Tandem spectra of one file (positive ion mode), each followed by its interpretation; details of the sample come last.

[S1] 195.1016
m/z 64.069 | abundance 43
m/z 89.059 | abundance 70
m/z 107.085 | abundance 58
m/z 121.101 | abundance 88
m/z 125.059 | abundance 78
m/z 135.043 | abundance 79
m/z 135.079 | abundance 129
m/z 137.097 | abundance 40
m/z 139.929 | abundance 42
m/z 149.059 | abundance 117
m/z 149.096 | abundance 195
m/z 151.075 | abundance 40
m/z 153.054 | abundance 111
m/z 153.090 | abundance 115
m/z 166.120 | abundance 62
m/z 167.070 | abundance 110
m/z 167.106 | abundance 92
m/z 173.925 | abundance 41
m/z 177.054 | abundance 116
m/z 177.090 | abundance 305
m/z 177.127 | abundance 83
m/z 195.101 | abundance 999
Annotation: Ion C11H15O3+, likely [M+H]+ of C11H14O3; structure open. Estimated probability 0.84. Retention time: 0.3 min.
Annotated peaks: 195.101 = C11H15O3+ (precursor); 177.090 = C11H13O2+ (loss of H2O); 167.106 = C10H15O2+ (loss of CO); 167.070 = C9H11O3+ (loss of C2H4); 153.090 = C9H13O2+ (loss of C2H2O); 153.054 = C8H9O3+ (loss of C3H6); 151.075 = C9H11O2+ (loss of C2H4O); 149.096 = C10H13O+ (loss of CH2O2); 149.059 = C9H9O2+ (loss of C2H6O); 135.079 = C9H11O+ (loss of C2H4O2); 135.043 = C8H7O2+ (loss of C3H8O); 125.059 = C7H9O2+ (loss of C4H6O); 121.101 = C9H13+ (loss of C2H2O3); 107.085 = C8H11+ (loss of C3H4O3)

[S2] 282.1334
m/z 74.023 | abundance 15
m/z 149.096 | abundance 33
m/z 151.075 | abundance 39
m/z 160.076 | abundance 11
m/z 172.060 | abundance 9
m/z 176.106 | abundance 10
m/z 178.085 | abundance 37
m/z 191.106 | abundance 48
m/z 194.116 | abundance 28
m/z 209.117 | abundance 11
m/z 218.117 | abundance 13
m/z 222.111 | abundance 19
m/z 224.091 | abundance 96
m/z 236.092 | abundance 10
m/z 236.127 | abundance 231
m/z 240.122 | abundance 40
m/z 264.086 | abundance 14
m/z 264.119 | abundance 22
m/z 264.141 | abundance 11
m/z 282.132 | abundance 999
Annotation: Ion C14H20NO5+, likely [M+H]+ of C14H19NO5; structure open. Likely class: Carboxylic acids and derivatives. Estimated probability 0.97. Retention time: 0.7 min.
Annotated peaks: 282.132 = C14H20NO5+ (precursor); 240.122 = C12H18NO4+ (loss of C2H2O); 236.127 = C13H18NO3+ (loss of CH2O2); 236.092 = C12H14NO4+ (loss of C2H6O); 224.091 = C11H14NO4+ (loss of C3H6O); 222.111 = C12H16NO3+ (loss of C2H4O2); 218.117 = C13H16NO2+ (loss of CH2O2 + H2O); 209.117 = C12H17O3+ (loss of C2H3NO2); 194.116 = C11H16NO2+ (loss of C3H4O3); 191.106 = C12H15O2+ (loss of C2H5NO3); 178.085 = C10H12NO2+; 176.106 = C11H14NO+; 172.060 = C7H10NO4+; 160.076 = C10H10NO+; 151.075 = C9H11O2+; 149.096 = C10H13O+; 74.023 = C2H4NO2+

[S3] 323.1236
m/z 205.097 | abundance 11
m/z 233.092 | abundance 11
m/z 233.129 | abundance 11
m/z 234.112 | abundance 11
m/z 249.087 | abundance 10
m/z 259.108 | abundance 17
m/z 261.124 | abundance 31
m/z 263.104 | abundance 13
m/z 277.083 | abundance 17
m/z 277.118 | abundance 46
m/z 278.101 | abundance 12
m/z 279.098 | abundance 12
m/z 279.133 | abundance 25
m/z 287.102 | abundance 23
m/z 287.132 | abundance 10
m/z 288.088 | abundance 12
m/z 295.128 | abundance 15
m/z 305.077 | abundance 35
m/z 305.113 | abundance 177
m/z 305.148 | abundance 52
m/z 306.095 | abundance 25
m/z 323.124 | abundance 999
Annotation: Composition C15H19N2O6+; not identified further. Estimated probability 0.99. Retention time: 1.1 min.
Annotated peaks: 323.124 = C15H19N2O6+ (precursor); 306.095 = C15H16NO6+ (loss of NH3); 305.113 = C15H17N2O5+ (loss of H2O); 295.128 = C14H19N2O5+ (loss of CO); 287.102 = C15H15N2O4+ (loss of 2 H2O); 279.133 = C14H19N2O4+ (loss of CO2); 278.101 = C14H16NO5+ (loss of CH3NO); 277.118 = C14H17N2O4+ (loss of CH2O2); 249.087 = C12H13N2O4+ (loss of C3H6O2); 234.112 = C13H16NO3+ (loss of C2H3NO3); 233.092 = C12H13N2O3+ (loss of C3H6O3)

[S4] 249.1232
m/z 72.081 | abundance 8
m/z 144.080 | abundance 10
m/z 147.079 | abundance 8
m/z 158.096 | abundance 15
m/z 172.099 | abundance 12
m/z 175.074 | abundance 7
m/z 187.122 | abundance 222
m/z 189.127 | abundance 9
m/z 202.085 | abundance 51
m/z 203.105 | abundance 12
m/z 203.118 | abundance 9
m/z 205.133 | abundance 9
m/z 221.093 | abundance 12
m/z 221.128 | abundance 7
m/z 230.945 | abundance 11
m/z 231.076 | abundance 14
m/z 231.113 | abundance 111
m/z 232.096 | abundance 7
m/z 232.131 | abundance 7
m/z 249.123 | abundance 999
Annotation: Ion C13H17N2O3+, likely [M+H]+ of C13H16N2O3; structure open. Estimated probability 0.71. Retention time: 1.4 min.
Annotated peaks: 249.123 = C13H17N2O3+ (precursor); 231.113 = C13H15N2O2+ (loss of H2O); 202.085 = C12H12NO2+ (loss of CH5NO); 187.122 = C12H15N2+ (loss of CH2O3); 158.096 = C11H12N+ (loss of C2H5NO3); 144.080 = C10H10N+

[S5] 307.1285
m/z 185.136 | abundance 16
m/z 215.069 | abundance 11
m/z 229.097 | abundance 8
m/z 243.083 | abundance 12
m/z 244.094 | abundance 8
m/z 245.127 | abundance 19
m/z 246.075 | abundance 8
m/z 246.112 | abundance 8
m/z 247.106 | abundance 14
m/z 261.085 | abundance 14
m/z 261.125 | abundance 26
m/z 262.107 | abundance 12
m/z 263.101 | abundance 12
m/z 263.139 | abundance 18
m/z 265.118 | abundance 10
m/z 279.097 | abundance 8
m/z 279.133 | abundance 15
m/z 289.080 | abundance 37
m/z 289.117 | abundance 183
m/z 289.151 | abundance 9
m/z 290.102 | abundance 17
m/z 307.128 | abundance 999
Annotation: Composition C15H19N2O5+; not identified further. Estimated probability 0.99. Retention time: 1.5 min.
Annotated peaks: 307.128 = C15H19N2O5+ (precursor); 289.117 = C15H17N2O4+ (loss of H2O); 279.133 = C14H19N2O4+ (loss of CO); 263.139 = C14H19N2O3+ (loss of CO2); 263.101 = C13H15N2O4+ (loss of C2H4O); 262.107 = C14H16NO4+ (loss of CH3NO); 261.085 = C13H13N2O4+ (loss of C2H6O); 247.106 = C13H15N2O3+ (loss of C2H4O2); 246.112 = C14H16NO3+ (loss of CH3NO2); 246.075 = C13H12NO4+ (loss of C2H7NO); 245.127 = C14H17N2O2+ (loss of CH2O3); 229.097 = C13H13N2O2+ (loss of C2H6O3); 215.069 = C13H11O3+ (loss of C2H8N2O2)

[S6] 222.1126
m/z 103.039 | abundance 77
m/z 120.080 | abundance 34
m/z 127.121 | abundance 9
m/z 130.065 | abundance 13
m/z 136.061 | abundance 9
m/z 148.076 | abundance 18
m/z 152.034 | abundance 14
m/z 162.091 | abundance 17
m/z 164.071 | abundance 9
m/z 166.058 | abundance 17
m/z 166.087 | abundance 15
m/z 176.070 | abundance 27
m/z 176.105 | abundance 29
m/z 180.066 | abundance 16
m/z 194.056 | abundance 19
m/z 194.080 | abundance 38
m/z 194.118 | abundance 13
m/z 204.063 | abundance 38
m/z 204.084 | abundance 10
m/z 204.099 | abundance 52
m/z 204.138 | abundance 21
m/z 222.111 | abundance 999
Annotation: Composition C12H16NO3+; not identified further. Estimated probability 1.00. Retention time: 1.7 min.
Annotated peaks: 222.111 = C12H16NO3+ (precursor); 194.118 = C11H16NO2+ (loss of CO); 194.080 = C10H12NO3+ (loss of C2H4); 176.070 = C10H10NO2+ (loss of C2H6O); 164.071 = C9H10NO2+ (loss of C3H6O); 162.091 = C10H12NO+ (loss of C2H4O2); 152.034 = C7H6NO3+ (loss of C5H10); 148.076 = C9H10NO+ (loss of C3H6O2); 130.065 = C9H8N+ (loss of C3H8O3); 120.080 = C8H10N+; 103.039 = C4H7O3+
Candidates for C12H15NO3 [M+H]+, with the chance of each: 3-phenyl-2-(propanoylamino)propanoic acid, CCC(=O)NC(Cc1ccccc1)C(=O)O 18%; not listed 82%

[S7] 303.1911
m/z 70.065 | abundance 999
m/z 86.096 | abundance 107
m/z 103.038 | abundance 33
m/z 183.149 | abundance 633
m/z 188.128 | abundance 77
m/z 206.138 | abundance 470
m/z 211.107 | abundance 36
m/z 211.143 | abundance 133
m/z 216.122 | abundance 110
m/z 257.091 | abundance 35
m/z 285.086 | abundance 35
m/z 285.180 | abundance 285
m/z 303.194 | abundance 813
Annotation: Unknown. Retention time: 2.0 min.

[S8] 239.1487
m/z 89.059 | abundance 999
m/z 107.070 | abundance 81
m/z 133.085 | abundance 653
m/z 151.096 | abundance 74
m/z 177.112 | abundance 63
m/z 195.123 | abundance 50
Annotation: Composition C10H23O6+; not identified further. Likely class: Organooxygen compounds. May be an in-source fragment. Estimated probability 1.00. Retention time: 2.1 min.
Annotated peaks: 195.123 = C8H19O5+ (loss of C2H4O); 177.112 = C8H17O4+ (loss of C2H6O2); 151.096 = C6H15O4+ (loss of C4H8O2); 133.085 = C6H13O3+; 107.070 = C4H11O3+; 89.059 = C4H9O2+

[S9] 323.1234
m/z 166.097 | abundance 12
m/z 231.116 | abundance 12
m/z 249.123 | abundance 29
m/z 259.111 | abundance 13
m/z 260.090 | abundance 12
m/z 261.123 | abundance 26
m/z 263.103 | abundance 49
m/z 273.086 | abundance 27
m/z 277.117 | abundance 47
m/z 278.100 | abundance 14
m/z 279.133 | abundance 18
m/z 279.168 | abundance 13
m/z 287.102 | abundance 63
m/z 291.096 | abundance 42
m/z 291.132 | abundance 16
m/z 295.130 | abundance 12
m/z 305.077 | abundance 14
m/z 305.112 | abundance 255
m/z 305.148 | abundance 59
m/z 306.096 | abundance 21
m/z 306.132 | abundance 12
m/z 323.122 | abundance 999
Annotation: Composition C15H19N2O6+; not identified further. Estimated probability 0.99. Retention time: 2.3 min.
Annotated peaks: 323.122 = C15H19N2O6+ (precursor); 306.096 = C15H16NO6+ (loss of NH3); 305.112 = C15H17N2O5+ (loss of H2O); 291.096 = C14H15N2O5+ (loss of CH4O); 287.102 = C15H15N2O4+ (loss of 2 H2O); 279.133 = C14H19N2O4+ (loss of CO2); 277.117 = C14H17N2O4+ (loss of CH2O2); 273.086 = C14H13N2O4+ (loss of CH6O2); 263.103 = C13H15N2O4+ (loss of C2H4O2); 260.090 = C14H14NO4+ (loss of CH5NO2)

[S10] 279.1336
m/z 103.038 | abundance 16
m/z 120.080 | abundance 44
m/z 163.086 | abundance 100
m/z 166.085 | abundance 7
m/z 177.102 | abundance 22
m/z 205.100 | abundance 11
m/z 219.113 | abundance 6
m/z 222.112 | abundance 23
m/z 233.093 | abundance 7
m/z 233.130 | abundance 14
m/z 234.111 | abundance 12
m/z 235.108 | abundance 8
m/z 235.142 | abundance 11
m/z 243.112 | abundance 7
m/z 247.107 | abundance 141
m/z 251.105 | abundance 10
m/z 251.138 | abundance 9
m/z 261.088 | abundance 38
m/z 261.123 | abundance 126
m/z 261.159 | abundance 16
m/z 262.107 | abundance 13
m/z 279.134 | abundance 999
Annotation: Composition C14H19N2O4+; not identified further. Estimated probability 0.99. Retention time: 2.3 min.
Annotated peaks: 279.134 = C14H19N2O4+ (precursor); 262.107 = C14H16NO4+ (loss of NH3); 261.123 = C14H17N2O3+ (loss of H2O); 251.138 = C13H19N2O3+ (loss of CO); 247.107 = C13H15N2O3+ (loss of CH4O); 243.112 = C14H15N2O2+ (loss of 2 H2O); 234.111 = C13H16NO3+ (loss of CH3NO); 222.112 = C12H16NO3+ (loss of C2H3NO); 219.113 = C12H15N2O2+ (loss of C2H4O2); 177.102 = C10H13N2O+; 166.085 = C9H12NO2+; 163.086 = C9H11N2O+; 120.080 = C8H10N+; 103.038 = C4H7O3+

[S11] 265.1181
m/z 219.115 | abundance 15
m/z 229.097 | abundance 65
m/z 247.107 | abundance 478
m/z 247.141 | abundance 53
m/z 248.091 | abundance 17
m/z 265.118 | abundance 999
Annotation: Ion C13H17N2O4+, likely [M+H]+ of C13H16N2O4; structure open. Estimated probability 0.74. Retention time: 2.3 min.
Annotated peaks: 265.118 = C13H17N2O4+ (precursor); 247.107 = C13H15N2O3+ (loss of H2O); 229.097 = C13H13N2O2+ (loss of 2 H2O)

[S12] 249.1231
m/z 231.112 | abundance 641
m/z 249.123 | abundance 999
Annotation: Composition C13H17N2O3+; not identified further. Estimated probability 0.96. Retention time: 2.4 min.
Annotated peaks: 249.123 = C13H17N2O3+ (precursor); 231.112 = C13H15N2O2+ (loss of H2O)

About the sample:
Source given for the study: environmental samples
Instrument: LTQ Orbitrap Elite
Study design: Coastal water and aerosol were sampled near a polluted river mouth and a reference pier to test whether coastal water pollution transfers to the air in sea spray aerosol. Non-targeted LC-MS/MS profiled dissolved organic matter in water and aerosol extracts from several sites.
Preparation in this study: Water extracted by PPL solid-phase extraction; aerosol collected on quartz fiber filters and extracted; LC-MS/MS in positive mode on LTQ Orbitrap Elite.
This injection: material: seawater or river water; latitude and longitude as deposited: 32.87 N, 117.26 W; method: LC-MS/MS positive mode, LTQ Orbitrap Elite; setting: pier ocean water; extract: PPL solid-phase extraction
Dataset: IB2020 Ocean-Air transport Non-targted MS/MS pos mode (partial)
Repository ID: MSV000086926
